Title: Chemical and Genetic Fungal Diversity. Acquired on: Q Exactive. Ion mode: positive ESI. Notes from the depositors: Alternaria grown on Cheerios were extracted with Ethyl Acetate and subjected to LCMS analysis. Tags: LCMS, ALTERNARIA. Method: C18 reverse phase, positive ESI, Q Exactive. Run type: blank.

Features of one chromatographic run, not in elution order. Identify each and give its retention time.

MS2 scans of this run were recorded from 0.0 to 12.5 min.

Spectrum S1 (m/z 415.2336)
>30%: 312.1702 [C18H22N3O2+] / 58.0653 [C3H8N+]
5-30%: 415.2338 [C22H31N4O4+ precursor] / 330.1805 [C18H24N3O3+] / 302.1503 [C16H20N3O3+] / 256.1808 [C16H22N3+] / 238.1545 [C12H20N3O2+] / 217.0966 [C12H13N2O2+] / 199.1441 [C10H19N2O2+] / 189.1018 [C11H13N2O+] / 171.1489 [C9H19N2O+] / 132.0807 [C9H10N+] / 86.0964 [C5H12N+]
<5%: 358.2123 [C20H28N3O3+] / 331.1813 / 327.1717 / 313.1726 / 276.8621 / 272.8788 / 210.1609 / 188.0715 / 160.0754 [C10H10NO+] / 154.8474 / 119.0857 / 115.0863 [C5H11N2O+] / 80.0671 / 72.0733 / 59.0687
Spectrum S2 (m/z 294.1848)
>30%: 294.1848 [C20H24NO+ precursor] / 233.1323 [C18H17+] / 117.0698 [C9H9+] / 105.0699 [C8H9+] / 91.0542 [C7H7+]
5-30%: 258.0841 / 234.1357 / 218.1089 / 205.1010 [C16H13+] / 191.0854 [C15H11+] / 155.0853 [C12H11+]
<5%: 276.0947 / 257.0813 / 230.0899 / 204.0929 / 192.0895 / 179.0851 [C14H11+] / 178.0773 / 141.0696 / 129.0699 / 118.0732 / 106.0730 / 95.0854 / 92.0574 / 58.0653
Spectrum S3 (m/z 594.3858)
>30%: 594.3836 [C30H52N5O7+ precursor] / 481.3010 [C24H41N4O6+] / 453.3065 [C23H41N4O5+] / 194.1174 [C11H16NO2+] / 157.0969 [C7H13N2O2+] / 114.0548 [C5H8NO2+]
5-30%: 482.3040 / 467.2856 [C23H39N4O6+] / 454.3107 / 439.2911 [C22H39N4O5+] / 368.2547 [C19H34N3O4+] / 354.2381 [C18H32N3O4+] / 340.2211 / 271.1646 [C13H23N2O4+] / 255.1689 / 212.1272 [C11H18NO3+] / 199.1436 [C10H19N2O2+] / 195.1211 / 182.1177 [C10H16NO2+] / 175.1077 [C7H15N2O3+] / 86.0963 [C5H12N+] / 86.0600 [C4H8NO+] / 58.0653 [C3H8N+]
<5%: 566.3880 / 396.2496 / 368.2175 / 186.1118 / 166.1224
Spectrum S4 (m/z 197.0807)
>30%: 197.0807 [C10H13O4+ precursor] / 181.0856 / 153.0907 [C9H13O2+] / 142.0497 / 137.0595 [C8H9O2+] / 125.0231 [C6H5O3+]
5-30%: 180.1016 / 178.0860 / 171.1012 / 156.1017 / 151.0752 [C9H11O2+] / 139.0751 [C8H11O2+] / 139.0388 [C7H7O3+] / 138.0910 / 135.0802 [C9H11O+] / 133.0646 [C9H9O+] / 125.0595 [C7H9O2+] / 115.0388 [C5H7O3+] / 111.0802 [C7H11O+] / 109.0646 [C7H9O+] / 100.0391 / 97.0282 [C5H5O2+] / 83.0126 [C4H3O2+] / 81.0698 [C6H9+]
<5%: 179.0699 [C10H11O3+] / 143.0338 [C6H7O4+] / 124.0392 / 105.0698 [C8H9+]
Spectrum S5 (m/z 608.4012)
>30%: 481.3014 [C24H41N4O6+] / 453.3065 [C23H41N4O5+] / 194.1174 [C11H16NO2+] / 157.0970 [C7H13N2O2+] / 114.0549 [C5H8NO2+]
5-30%: 608.4012 [C31H54N5O7+ precursor] / 482.3046 / 454.3091 / 368.2547 [C19H34N3O4+] / 340.2230 [C17H30N3O4+] / 283.1649 [C14H23N2O4+] / 271.1653 [C13H23N2O4+] / 255.1705 [C13H23N2O3+] / 213.1595 [C11H21N2O2+] / 212.1283 [C11H18NO3+] / 182.1169 [C10H16NO2+] / 175.1075 [C7H15N2O3+] / 100.1120 [C6H14N+] / 86.0599 [C4H8NO+] / 58.0654 [C3H8N+]
<5%: 396.2487 / 279.2062 / 224.1651 / 195.1208 / 186.1124 [C9H16NO3+] / 184.1327 [C10H18NO2+] / 166.1225 [C10H16NO+] / 70.0653
Spectrum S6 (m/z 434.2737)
>30%: 179.1065 [C11H15O2+] / 135.0803 [C9H11O+] / 89.0597 [C4H9O2+]
5-30%: 383.9684 / 357.1630 / 223.1314 / 203.0865 / 161.0960 [C11H13O+] / 133.0859 [C6H13O3+] / 107.0853 [C8H11+] / 68.9708
<5%: 150.0266
Spectrum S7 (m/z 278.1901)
>30%: 278.1892 [C20H24N+ precursor] / 233.1326 [C18H17+] / 91.0541 [C7H7+]
5-30%: 261.0761 / 234.1362 / 219.0645 / 218.1084 [C17H14+•] / 217.0849 / 205.1019 [C16H13+] / 191.0848 [C15H11+] / 155.0856 [C12H11+] / 149.0232 / 140.0343 / 121.1012 [C9H13+] / 117.0698 [C9H9+] / 109.1010 [C8H13+] / 105.0699 [C8H9+] / 95.0853 [C7H11+] / 84.0807 [C5H10N+] / 81.0696 [C6H9+] / 80.9479 / 67.0543 [C5H7+] / 58.0654 [C3H8N+]
<5%: 243.0660 / 232.0687 / 163.1477 [C12H19+] / 145.1008 [C11H13+] / 107.0852 [C8H11+]
Spectrum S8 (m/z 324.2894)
>30%: 62.0602 [C2H8NO+]
5-30%: 324.2887 [C20H38NO2+ precursor] / 307.2615 / 95.0856 [C7H11+] / 81.0700 [C6H9+] / 69.0699 [C5H9+] / 67.0543 [C5H7+]
<5%: 247.2445 / 226.1266 / 172.1324 [C9H18NO2+] / 109.1009 [C8H13+] / 57.0703 [C4H9+] / 55.0547 [C4H7+] / 54.0583
Spectrum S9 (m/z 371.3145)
>30%: 147.0651 [C6H11O4+] / 129.0544 [C6H9O3+] / 111.0440 [C6H7O2+] / 101.0595 [C5H9O2+]
5-30%: 297.2639 / 275.7210 / 266.0114 / 71.0856 [C5H11+] / 67.0946
Spectrum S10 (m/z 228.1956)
>30%: 193.1585 [C13H21O+] / 175.1480 [C13H19+] / 109.1011 [C8H13+] / 97.1012 [C7H13+] / 95.0855 [C7H11+] / 83.0855 [C6H11+] / 81.0699 [C6H9+]
5-30%: 228.1949 [C13H26NO2+ precursor] / 211.1685 [C13H23O2+] / 209.1522 / 186.9557 / 181.9509 / 163.9402 / 151.1483 [C11H19+] / 137.0960 / 133.1010 [C10H13+] / 123.1171 [C9H15+] / 119.0854 [C9H11+] / 111.0804 [C7H11O+] / 111.0440 [C6H7O2+] / 101.0597 [C5H9O2+] / 100.1120 [C6H14N+] / 93.0699 [C7H9+] / 85.0648 [C5H9O+] / 71.0491 [C4H7O+] / 69.0699 [C5H9+] / 67.0543 [C5H7+] / 55.0545 [C4H7+]
Spectrum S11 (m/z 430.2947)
>30%: 412.2840 [C26H38NO3+] / 214.1071 [C10H16NO4+] / 170.1176 [C9H16NO2+]
5-30%: 430.2955 [C26H40NO4+ precursor] / 413.2877 / 394.2738 [C26H36NO2+] / 340.2266 [C22H30NO2+] / 316.2277 [C20H30NO2+] / 225.1640 [C17H21+] / 182.1175 [C10H16NO2+] / 119.0850 [C9H11+]
<5%: 416.3274 / 398.1747 / 384.2867 / 310.2141 / 225.1140 / 216.1195 / 215.1101 / 196.0961 [C10H14NO3+] / 163.1478 [C12H19+] / 161.1325 [C12H17+]
Spectrum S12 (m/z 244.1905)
>30%: 226.1799 [C13H24NO2+]
5-30%: 227.1835 / 180.1745 [C12H22N+] / 163.1481 [C12H19+]
<5%: 227.1637 / 208.1694 / 198.1853 [C12H24NO+] / 190.1582 / 181.1767 / 181.1578 [C12H21O+] / 173.1325 / 125.0946 / 124.1108 / 121.1010 / 111.0790 / 109.0997 / 107.0841 / 97.0998 / 97.0635 / 95.0841 / 93.0685 / 85.0635 / 83.0841 / 81.0686 / 71.0844 / 69.0688 / 67.0531 / 57.0691
Spectrum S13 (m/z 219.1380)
>30%: 219.1377 [C14H19O2+ precursor]
5-30%: 201.0540 / 191.0700 / 177.0908 [C11H13O2+] / 163.0749 [C10H11O2+] / 113.0595 [C6H9O2+]
<5%: 201.0906 / 191.1063 [C12H15O2+] / 179.1063 [C11H15O2+] / 179.0699 / 177.1273 [C12H17O+] / 177.0539 / 173.1326 [C13H17+] / 173.0960 [C12H13O+] / 161.0597 [C10H9O2+] / 159.1169 [C12H15+] / 159.0917 / 159.0801 [C11H11O+] / 149.0958 [C10H13O+] / 145.1011 [C11H13+] / 135.0802 [C9H11O+] / 131.0851 [C10H11+] / 121.1007 [C9H13+] / 119.0854 [C9H11+] / 109.0649 [C7H9O+] / 105.0698 [C8H9+] / 93.0700 [C7H9+] / 57.0701 [C4H9+]
Spectrum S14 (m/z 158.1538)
>30%: 158.1538 [C9H20NO+ precursor]
5-30%: 113.0596 / 112.0756 / 102.0913 [C5H12NO+] / 97.0648 / 95.0855 [C7H11+] / 90.9765 / 57.0701 [C4H9+]
<5%: 141.0910 / 140.0705 / 139.0751 / 130.0860 / 125.0024 / 116.1071 [C6H14NO+] / 116.0706 / 115.0468 / 112.1120 [C7H14N+] / 111.0802 / 99.0438 / 95.0489 / 85.0647 [C5H9O+] / 81.0698 [C6H9+] / 74.0236 / 72.0444 [C3H6NO+] / 70.0652 [C4H8N+] / 69.0698 [C5H9+] / 58.0654 [C3H8N+] / 55.0545 [C4H7+]
Spectrum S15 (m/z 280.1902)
>30%: 235.1322 [C14H19O3+] / 149.0231 [C8H5O3+] / 95.0854 [C7H11+]
5-30%: 236.1364 / 173.1326 [C13H17+] / 151.0962 / 147.1163 [C11H15+] / 145.1008 [C11H13+] / 139.0753 [C8H11O2+] / 119.0856 [C9H11+] / 109.1011 [C8H13+] / 105.0698 [C8H9+] / 93.0698 [C7H9+] / 89.0595 / 81.0698 [C6H9+] / 71.0855 [C5H11+] / 69.0700 [C5H9+] / 67.0543 [C5H7+] / 57.0701 [C4H9+]
<5%: 263.1648 [C16H23O3+] / 245.1531 [C16H21O2+] / 245.0797 / 157.1010 / 135.0807 [C9H11O+] / 123.1168 [C9H15+] / 107.0853 [C8H11+] / 97.0648 [C6H9O+] / 91.0541 [C7H7+]

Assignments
S1 (415.2336): C22H30N4O4, seen as [M+H]+. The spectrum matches Tentoxin, CC(C)CC1NC(=O)C(C)N(C)C(=O)CNC(=O)C(=Cc2ccccc2)N(C)C1=O (MSI level 2). Isomers are not excluded. Retention time: 4.6 min.
S2 (294.1848): Ion formula C20H24NO+; adduct and structure open. Retention time: 4.7 min.
S3 (594.3858): Likely formula C30H51N5O7 ([M+H]+, ion C30H52N5O7+). Class: Peptidomimetics. Retention time: 5.5 min.
Structure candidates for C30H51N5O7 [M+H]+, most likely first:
Destruxin B, CCC(C)C1N=C(O)C2CCCN2C(=O)C(CC(C)C)OC(=O)CCN=C(O)C(C)N(C)C(=O)C(C(C)C)N(C)C1=O, p=0.30
Bursaphelocide-B, CCC(C)C1N=C(O)C2CCCN2C(=O)C(C(C)CC)OC(=O)CCN=C(O)C(C)N(C)C(=O)C(C(C)C)N(C)C1=O, p=0.05
CCC(C)C1OC(=O)CCNC(=O)C(C)N(C)C(=O)C(C(C)C)N(C)C(=O)C(CC(C)C)NC(=O)C2CCCN2C1=O, p=0.03
not listed, p=0.62
S4 (197.0807): Ion formula C10H13O4+; adduct and structure open. Retention time: 6.0 min.
S5 (608.4012): Likely formula C31H53N5O7 ([M+H]+, ion C31H54N5O7+). Class: Peptidomimetics. Retention time: 5.7 min.
Structure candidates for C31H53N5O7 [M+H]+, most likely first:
CCC(C)C1NC(=O)C2CCCN2C(=O)C(C(C)CC)OC(=O)CCNC(=O)C(C)N(C)C(=O)C(C(C)CC)N(C)C1=O, p=0.07
CCC(C)C1N=C(O)C2CCCN2C(=O)C(CC(C)C)OC(=O)CCN=C(O)C(C)N(C)C(=O)C(C(C)CC)N(C)C1=O, p=0.06
not listed, p=0.87
S6 (434.2737): Likely formula C21H36O8 ([M+NH4]+, ion C21H40NO8+). Retention time: 4.6 min.
S7 (278.1901): Ion formula C20H24N+; adduct and structure open. Retention time: 4.8 min.
S8 (324.2894): Lipid NAE 18:2 (C20H37NO2, [M+H]+); chains and positions are not fixed. Retention time: 6.1 min.
S9 (371.3145): [M+H]+ of C22H42O4. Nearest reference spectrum Di(2-ethylhexyl) adipate, CCCCC(CC)COC(=O)CCCCC(=O)OCC(CC)CCCC; the fit is partial, so an isomer is as likely. Retention time: 6.0 min.
S10 (228.1956): Ion formula C13H26NO2+; adduct and structure open. Retention time: 4.8 min.
S11 (430.2947): [M+H]+ of C26H39NO4; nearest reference CCC(C)c1c(O)c(C(=O)C2C3C(C)CC(C)CC3C=CC2C2(C)OC2C)c(O)n1C, or a close isomer. Retention time: 5.8 min.
S12 (244.1905): Likely formula C13H25NO3 ([M+H]+, ion C13H26NO3+). Retention time: 4.5 min.
Structure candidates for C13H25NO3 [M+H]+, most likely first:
13-amino-13-oxotridecanoic acid, NC(=O)CCCCCCCCCCCC(=O)O (in silico), p=0.21
not listed, p=0.79
S13 (219.1380): Ion formula C14H19O2+; adduct and structure open. Retention time: 5.3 min.
Structure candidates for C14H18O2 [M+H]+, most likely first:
2,2,7,7-tetramethyl-3,6-dihydrofuro[3,2-g][1]benzofuran, CC1(C)Cc2ccc3c(c2O1)OC(C)(C)C3, p=0.09
2,2-dimethyl-7-(2-methylprop-2-enoxy)-3H-1-benzofuran, C=C(C)COc1cccc2c1OC(C)(C)C2, p=0.05
3,8-dimethyl-2,3,4,7,8,9-hexahydropyrano[2,3-g]chromene, CC1COc2cc3c(cc2C1)OCC(C)C3, p=0.03
not listed, p=0.83
S14 (158.1538): Likely formula C9H19NO ([M+H]+, ion C9H20NO+). Retention time: 5.1 min.
S15 (280.1902): Ion formula C16H26NO3+; adduct and structure open. Retention time: 5.6 min.
